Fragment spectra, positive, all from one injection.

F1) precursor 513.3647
513.366 : 66 (C26H49N4O6+ precursor)
495.355 : 40 (C26H47N4O5+)
478.174 : 3
454.329 : 3
453.343 : 2
385.317 : 5 (C20H41N4O3+)
368.291 : 9 (C20H38N3O3+)
355.223 : 12 (C18H31N2O5+)
337.212 : 20 (C18H29N2O4+)
336.228 : 4 (C18H30N3O3+)
269.186 : 38 (C14H25N2O3+)
268.202 : 9 (C14H26N3O2+)
245.186 : 7 (C12H25N2O3+)
228.160 : 25 (C12H22NO3+)
227.176 : 6 (C12H23N2O2+)
226.191 : 3
210.149 : 100 (C12H20NO2+)
209.165 : 12 (C12H21N2O+)
182.154 : 22 (C11H20NO+)
159.149 : 8 (C8H19N2O+)
147.117 : 2
142.123 : 66 (C8H16NO+)
140.071 : 5 (C7H10NO2+)
128.071 : 11 (C6H10NO2+)
119.086 : 2
112.076 : 2
111.044 : 6 (C6H7O2+)
109.065 : 3
107.085 : 2
100.112 : 36 (C6H14N+)
95.049 : 2
83.086 : 5 (C6H11+)
83.049 : 2
C26H49N4O6+; most likely C26H48N4O6 as [M+H]+. No structure assigned. RT = 5.0 min

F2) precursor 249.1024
249.103 : 100 (C16H13N2O+ precursor)
232.076 : 93 (C16H10NO+)
231.174 : 6
231.138 : 8
231.103 : 3
222.092 : 5 (C15H12NO+)
213.164 : 4
207.137 : 3
207.081 : 20 (C15H11O+)
206.097 : 6 (C15H12N+)
204.081 : 11 (C15H10N+)
203.179 : 3
203.143 : 4
191.143 : 4
189.164 : 11
189.128 : 5
189.091 : 3
187.148 : 3
185.133 : 3
182.097 : 34 (C13H12N+)
179.086 : 6 (C14H11+)
178.078 : 4
175.112 : 3
171.117 : 3
161.096 : 3
157.084 : 3
147.117 : 4
145.101 : 4
133.101 : 6
129.091 : 3
119.086 : 6
111.080 : 5
107.086 : 4
105.034 : 22 (C7H5O+)
95.049 : 15 (C6H7O+)
93.070 : 6
C16H13N2O+; most likely C16H12N2O as [M+H]+. No structure assigned. RT = 7.7 min.
Possible structures for C16H12N2O [M+H]+ (probability): 2-cyano-3,3-diphenylprop-2-enamide, N#CC(C(N)=O)=C(c1ccccc1)c1ccccc1 (0.51); 5-imino-3,4-diphenylpyrrol-2-one, N=C1NC(=O)C(c2ccccc2)=C1c1ccccc1 (0.03); none of these (0.46)

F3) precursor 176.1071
176.107 : 100 (C11H14NO+ precursor)
159.081 : 15 (C11H11O+)
158.096 : 2 (C11H12N+)
134.060 : 3 (C8H8NO+)
133.052 : 2
131.086 : 38 (C10H11+)
91.054 : 3 (C7H7+)
Ion formula C11H14NO+; adduct and structure open. RT = 6.4 min

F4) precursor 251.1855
251.186 : 11 (C12H27O5+ precursor)
233.116 : 10
215.107 : 2
205.121 : 8
195.123 : 9 (C8H19O5+)
191.107 : 3
187.112 : 3
177.113 : 4 (C8H17O4+)
173.096 : 2
163.112 : 2
162.084 : 14
161.081 : 10
159.117 : 2
151.097 : 3 (C6H15O4+)
145.122 : 10 (C8H17O2+)
145.102 : 3
144.074 : 10
143.070 : 7
133.086 : 27 (C6H13O3+)
130.058 : 3
129.055 : 3
117.091 : 3 (C6H13O2+)
116.079 : 4
115.075 : 3
112.047 : 5
111.044 : 6
109.065 : 2
107.070 : 4 (C4H11O3+)
101.096 : 9 (C6H13O+)
89.060 : 100 (C4H9O2+)
83.086 : 5 (C6H11+)
83.049 : 2
Tentative: Tetraethyleneglycol monobutyl ether (C12H26O5, [M+H]+), CCCCOCCOCCOCCOCCO, or a close isomer. RT = 5.7 min

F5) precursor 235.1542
163.133 : 12 (C8H19O3+)
145.122 : 6 (C8H17O2+)
117.055 : 100 (C5H9O3+)
107.070 : 11 (C4H11O3+)
101.096 : 6 (C6H13O+)
101.060 : 3
89.060 : 52 (C4H9O2+)
83.086 : 3
C11H23O5+; most likely C11H22O5 as [M+H]+. No structure assigned. RT = 6.3 min.
Possible structures for C11H22O5 [M+H]+ (probability): methyl 2-[2-(2-butoxyethoxy)ethoxy]acetate, CCCCOCCOCCOCC(=O)OC (0.38); none of these (0.62)

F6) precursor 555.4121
555.412 : 99 (C29H55N4O6+ precursor)
537.402 : 13 (C29H53N4O5+)
468.306 : 8 (C24H42N3O6+)
424.318 : 29 (C23H42N3O4+)
358.270 : 32 (C18H36N3O4+)
341.244 : 10 (C18H33N2O4+)
337.213 : 15 (C18H29N2O4+)
336.228 : 9 (C18H30N3O3+)
314.281 : 32 (C17H36N3O2+)
297.254 : 15 (C17H33N2O2+)
242.140 : 7 (C12H20NO4+)
228.159 : 13 (C12H22NO3+)
227.176 : 8 (C12H23N2O2+)
226.192 : 4 (C12H24N3O+)
210.149 : 78 (C12H20NO2+)
209.165 : 26 (C12H21N2O+)
198.149 : 75 (C11H20NO2+)
197.165 : 5 (C11H21N2O+)
182.154 : 14 (C11H20NO+)
170.154 : 39 (C10H20NO+)
161.096 : 4 (C11H13O+)
140.071 : 4
128.071 : 9 (C6H10NO2+)
123.080 : 5 (C8H11O+)
121.065 : 5 (C8H9O+)
119.086 : 4 (C9H11+)
114.091 : 100 (C6H12NO+)
111.044 : 9 (C6H7O2+)
109.065 : 5 (C7H9O+)
107.086 : 6 (C8H11+)
100.112 : 24 (C6H14N+)
95.049 : 5 (C6H7O+)
93.070 : 5 (C7H9+)
88.112 : 6 (C5H14N+)
85.065 : 7 (C5H9O+)
83.049 : 4 (C5H7O+)
C29H55N4O6+; most likely C29H54N4O6 as [M+H]+. No structure assigned. RT = 6.6 min

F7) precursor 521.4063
521.406 : 100 (C29H53N4O4+ precursor)
503.396 : 14 (C29H51N4O3+)
453.344 : 6 (C24H45N4O4+)
435.333 : 3 (C24H43N4O3+)
404.290 : 1
394.343 : 11 (C23H44N3O2+)
336.229 : 4 (C18H30N3O3+)
326.280 : 2
295.238 : 3 (C17H31N2O2+)
294.254 : 8 (C17H32N3O+)
278.212 : 3 (C17H28NO2+)
277.228 : 3 (C17H29N2O+)
228.159 : 2
227.175 : 1
226.192 : 2 (C12H24N3O+)
210.149 : 15 (C12H20NO2+)
209.165 : 14 (C12H21N2O+)
185.201 : 2
182.154 : 5 (C11H20NO+)
168.175 : 43 (C11H22N+)
166.159 : 3 (C11H20N+)
149.096 : 1
139.087 : 1
135.080 : 1
128.071 : 2 (C6H10NO2+)
123.080 : 1
111.044 : 2
107.085 : 1
100.112 : 15 (C6H14N+)
98.096 : 2 (C6H12N+)
95.086 : 1
95.049 : 1
93.070 : 1
89.060 : 1
83.086 : 2
81.070 : 1
C29H53N4O4+; most likely C29H52N4O4 as [M+H]+. No structure assigned. RT = 7.1 min

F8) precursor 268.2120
251.186 : 59 (C12H27O5+)
251.130 : 6
233.117 : 4
207.159 : 2
205.123 : 2
195.123 : 18 (C8H19O5+ from *OCCOCCOCCOCCO)
189.149 : 3
177.112 : 8
151.097 : 3
145.122 : 19 (C8H17O2+ from *CCOCCOCCCC)
133.086 : 36 (C6H13O3+ from *CCOCCOCCO)
117.091 : 2
107.070 : 4 (C4H11O3+ from *OCCOCCO)
101.096 : 10 (C6H13O+ from *CCOCCCC)
89.060 : 100 (C4H9O2+ from *CCOCCO)
83.086 : 4 (C6H11+)
C12H26O5, seen as [M+NH4]+; assigned to Tetraethyleneglycol monobutyl ether, CCCCOCCOCCOCCOCCO. RT = 5.7 min.
Possible structures for C12H26O5 [M+NH4]+ (probability): Tetraethyleneglycol monobutyl ether, CCCCOCCOCCOCCOCCO (0.92); none of these (0.08)

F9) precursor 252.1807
235.154 : 3
163.133 : 30 (C8H19O3+)
145.122 : 29 (C8H17O2+)
117.055 : 100 (C5H9O3+)
107.070 : 11 (C4H11O3+)
101.096 : 6 (C6H13O+)
89.060 : 52 (C4H9O2+)
83.086 : 2
Ion formula C11H26NO5+; adduct and structure open. RT = 6.3 min

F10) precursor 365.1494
183.078 : 94 (C6H16O4P+)
155.047 : 75 (C4H12O4P+)
127.016 : 75 (C2H8O4P+)
98.984 : 100 (H4O4P+)
Ion formula C12H31O8P2+; adduct and structure open. RT = 5.5 min

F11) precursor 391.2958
391.296 : 100 (C23H39N2O3+ precursor)
373.285 : 84 (C23H37N2O2+)
355.274 : 4 (C23H35N2O+)
281.259 : 2
264.232 : 61 (C17H30NO+)
247.206 : 13 (C17H27O+)
246.222 : 4 (C17H28N+)
229.195 : 5 (C17H25+)
177.128 : 6 (C12H17O+)
173.132 : 2
165.127 : 3
161.133 : 2
159.117 : 4 (C12H15+)
149.023 : 17 (C8H5O3+)
147.117 : 4 (C11H15+)
145.101 : 3
137.096 : 2
135.117 : 2
135.081 : 2
133.101 : 3
131.086 : 2
121.101 : 3 (C9H13+)
119.086 : 4 (C9H11+)
109.101 : 3
109.065 : 3
107.086 : 4 (C8H11+)
105.070 : 3
95.086 : 4 (C7H11+)
93.070 : 3
83.086 : 2
81.070 : 4 (C6H9+)
Ion formula C23H39N2O3+; adduct and structure open. RT = 7.8 min

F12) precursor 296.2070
279.181 : 12 (C13H27O6+)
279.123 : 2
278.141 : 2
261.112 : 2
251.186 : 11 (C12H27O5+)
189.149 : 4
175.133 : 8 (C9H19O3+)
166.123 : 6 (C10H16NO+)
163.097 : 4
145.086 : 2
131.107 : 19 (C7H15O2+)
131.070 : 7 (C6H11O3+)
117.091 : 43 (C6H13O2+)
101.060 : 2
99.081 : 2
87.044 : 100 (C4H7O2+)
C13H30NO6+; most likely C13H26O6 as [M+NH4]+. No structure assigned. RT = 5.9 min

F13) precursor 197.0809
179.107 : 3
165.091 : 5
151.111 : 2
151.075 : 15 (C9H11O2+)
147.080 : 3
147.044 : 18 (C9H7O2+)
137.096 : 4
137.060 : 8 (C8H9O2+)
123.080 : 8 (C8H11O+)
121.065 : 2
119.086 : 3
119.049 : 11 (C8H7O+)
109.101 : 2
109.065 : 6 (C7H9O+)
105.070 : 3
95.086 : 2
95.049 : 6 (C6H7O+)
93.070 : 6 (C7H9+)
91.054 : 100 (C7H7+)
81.070 : 3
C10H13O4+; most likely C10H12O4 as [M+H]+. No structure assigned. RT = 5.7 min

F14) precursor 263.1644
263.164 : 100 (C16H23O3+ precursor)
245.154 : 63 (C16H21O2+)
245.117 : 4
221.154 : 8 (C14H21O2+)
217.159 : 67 (C15H21O+)
217.123 : 4
205.123 : 2
203.143 : 15 (C14H19O+)
203.107 : 5
199.148 : 4 (C15H19+)
199.111 : 2
189.128 : 2 (C13H17O+)
189.091 : 2 (C12H13O2+)
175.148 : 2 (C13H19+)
175.112 : 4 (C12H15O+)
171.117 : 3 (C13H15+)
161.133 : 21 (C12H17+)
161.096 : 4 (C11H13O+)
159.117 : 3 (C12H15+)
157.101 : 3 (C12H13+)
149.096 : 2
147.117 : 2 (C11H15+)
147.081 : 43 (C10H11O+)
145.101 : 2 (C11H13+)
143.086 : 2 (C11H11+)
133.101 : 4 (C10H13+)
124.076 : 4
123.081 : 3 (C8H11O+)
121.101 : 3 (C9H13+)
119.086 : 4 (C9H11+)
109.065 : 2 (C7H9O+)
107.086 : 3 (C8H11+)
105.070 : 2 (C8H9+)
101.060 : 6
97.065 : 2
93.070 : 2 (C7H9+)
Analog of Terrecyclic Acid (C=C1C(=O)CC2C3CCC(C(=O)O)C12CC3(C)C); mass difference +14.0157, +CH2. Formula C16H22O3, [M+H]+. Reads as one more CH2 (methylated form or homolog). The link is tentative. RT = 6.1 min

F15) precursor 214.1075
199.136 : 3
197.117 : 5
197.081 : 13 (C10H13O4+)
182.118 : 3
179.107 : 12
165.055 : 3
161.096 : 4
154.095 : 2
151.111 : 4
151.075 : 85 (C9H11O2+)
147.044 : 27 (C9H7O2+)
137.096 : 4
137.060 : 19 (C8H9O2+)
135.081 : 2
133.101 : 4
123.081 : 3
121.065 : 4 (C8H9O+)
119.086 : 3
119.049 : 7 (C8H7O+)
114.091 : 3
109.101 : 2
109.065 : 5 (C7H9O+)
100.076 : 2
95.086 : 3
95.049 : 4 (C6H7O+)
93.070 : 7 (C7H9+)
91.054 : 100 (C7H7+)
Ion formula C10H16NO4+; adduct and structure open. RT = 5.7 min

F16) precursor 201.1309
201.131 : 100 (C11H21OS+ precursor)
173.096 : 1
159.117 : 1
159.081 : 1
155.086 : 1
151.148 : 12 (C11H19+)
149.132 : 1
145.101 : 1
141.091 : 1
137.133 : 3 (C10H17+)
128.144 : 1
125.133 : 3 (C9H17+)
123.117 : 1 (C9H15+)
123.081 : 1 (C8H11O+)
123.044 : 5
121.101 : 1
119.085 : 1
111.117 : 1 (C8H15+)
109.101 : 7 (C8H13+)
109.065 : 1 (C7H9O+)
107.085 : 1 (C8H11+)
105.070 : 1 (C8H9+)
105.037 : 1 (C4H9OS+)
99.080 : 1
97.101 : 1 (C7H13+)
95.086 : 21 (C7H11+)
95.049 : 1
93.070 : 1 (C7H9+)
91.054 : 1
91.021 : 3 (C3H7OS+)
85.029 : 1
83.086 : 5 (C6H11+)
83.049 : 1 (C5H7O+)
81.070 : 10 (C6H9+)
79.054 : 1 (C6H7+)
77.006 : 9 (C2H5OS+)
Ion formula C11H21OS+; adduct and structure open. RT = 7.4 min

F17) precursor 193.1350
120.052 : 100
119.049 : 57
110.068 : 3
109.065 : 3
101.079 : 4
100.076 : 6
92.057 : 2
No annotation. RT = 7.9 min

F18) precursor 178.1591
178.159 : 12 (C12H20N+ precursor)
94.065 : 100 (C6H8N+)
85.101 : 16 (C6H13+)
C12H20N+; most likely C12H19N as [M+H]+. No structure assigned. RT = 6.4 min

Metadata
Source given for the study: environmental samples
Acquired on: Q Exactive
Study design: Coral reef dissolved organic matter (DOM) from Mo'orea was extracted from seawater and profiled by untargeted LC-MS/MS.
Setting: coral reef, Mo'orea
Method: Q Exactive LC-MS/MS, PPL extract
Material: seawater DOM (PPL extract)
Study: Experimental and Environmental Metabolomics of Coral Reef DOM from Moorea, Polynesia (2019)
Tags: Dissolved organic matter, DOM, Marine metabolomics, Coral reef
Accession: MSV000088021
